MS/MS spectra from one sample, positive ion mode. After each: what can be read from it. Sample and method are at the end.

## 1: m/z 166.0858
77.0382 3
79.0560 3
91.0542 8 C7H7+ benzyl/tropylium
93.0684 4
95.0490 5 C6H7O+ (C3H5NO lost)
102.0458 1
103.0540 68 C8H7+ (CH5NO2 lost)
104.0571 5
105.0442 11
107.0484 6 C7H7O+ (C2H5NO lost)
109.0646 2
118.0624 3
119.0735 2
120.0805 100 C8H10N+ phenylalanine immonium
121.0838 9
134.0601 1
135.0672 5
150.0906 3
-> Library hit: Phenylalanine; C9H11NO2; [M+H]+; NC(Cc1ccccc1)C(=O)O. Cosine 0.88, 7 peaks. Eluted at 0.5 min.

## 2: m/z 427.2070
117.0331 1
145.0283 20 C9H5O2+
146.0303 2
149.0601 2
150.0902 3
167.1176 3
177.0545 100 C10H9O3+
178.0580 9
197.1285 2
198.1127 2
216.1255 2
248.1297 4
265.1494 3
343.1674 17
344.1642 2
373.1772 3
391.1871 1
427.2073 1 C20H31N2O8+ (precursor)
-> Likely formula C20H30N2O8 ([M+H]+, ion C20H31N2O8+). Class: Cinnamic acids and derivatives. Estimated probability 0.95. Eluted at 1.9 min.
Candidates for C20H30N2O8 [M+H]+, with the chance of each: COc1cc(C=CC(=O)NCCCCNCC(=O)C(O)C(O)C(O)CO)ccc1O (in silico) (0.21); other (0.79)

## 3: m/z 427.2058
139.0340 9 C2H7N2O5+
145.0282 20 C9H5O2+
150.0901 7 C9H12NO+
167.1182 11 C9H15N2O+
177.0281 5
177.0547 100 C10H9O3+
178.0562 12
188.0713 4 C11H10NO2+
198.1154 4
203.0561 5
233.1484 5 C10H21N2O4+
343.1669 19
344.1693 8
409.1964 4 C20H29N2O7+ (H2O lost)
-> Likely formula C20H30N2O8 ([M+H]+, ion C20H31N2O8+). Estimated probability 0.93. Eluted at 0.9 min.
Candidates for C20H30N2O8 [M+H]+, with the chance of each: COc1cc(C=CC(=O)NCCCCNCC(=O)C(O)C(O)C(O)CO)ccc1O (in silico) (0.21); other (0.79)

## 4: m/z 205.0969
91.0534 3 C7H7+
115.0535 15 C9H7+ (C2H6N2O2 lost)
117.0675 6
118.0649 100 C8H8N+ (C3H5NO2 lost)
119.0659 7
130.0634 19
132.0797 29 C9H10N+ (C2H3NO2 lost)
142.0641 25 C10H8N+ (CH5NO2 lost)
143.0721 47 C10H9N+•
144.0791 34
145.0820 4
146.0600 98 C9H8NO+ (C2H5NO lost)
147.0609 10
155.0562 4
158.0845 4
159.0909 13 C10H11N2+ tryptophan immonium
170.0601 17 C11H8NO+ (H2O + NH3 lost)
188.0694 18 C11H10NO2+ (NH3 lost)
-> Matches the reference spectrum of Tryptophan. Formula C11H12N2O2, ion [M+H]+, structure NC(Cc1c[nH]c2ccccc12)C(=O)O. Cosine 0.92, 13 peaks. Eluted at 0.8 min.

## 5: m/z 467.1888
139.0381 20 C7H7O3+
140.0688 8
177.0532 4
287.1256 15 C15H20NaO4+
305.1358 100 C15H22NaO5+
306.1368 21
467.1884 29 C21H32NaO10+ (precursor)
-> Likely formula C21H32O10 ([M+Na]+, ion C21H32NaO10+). Estimated probability 0.94. Eluted at 1.4 min.

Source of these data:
Source given for the study: food metagenome
Instrument: maXis
This injection: extract: ethanol-water (19:1); material: Other_vegetables_spices_mix_NFS; method: C18 reverse phase UHPLC, ESI positive, Bruker maXis impact HD; food category: food_source_plant; setting: solid material, frozen
Project: GFOP - Food - Beverage - Data set 1
Accession: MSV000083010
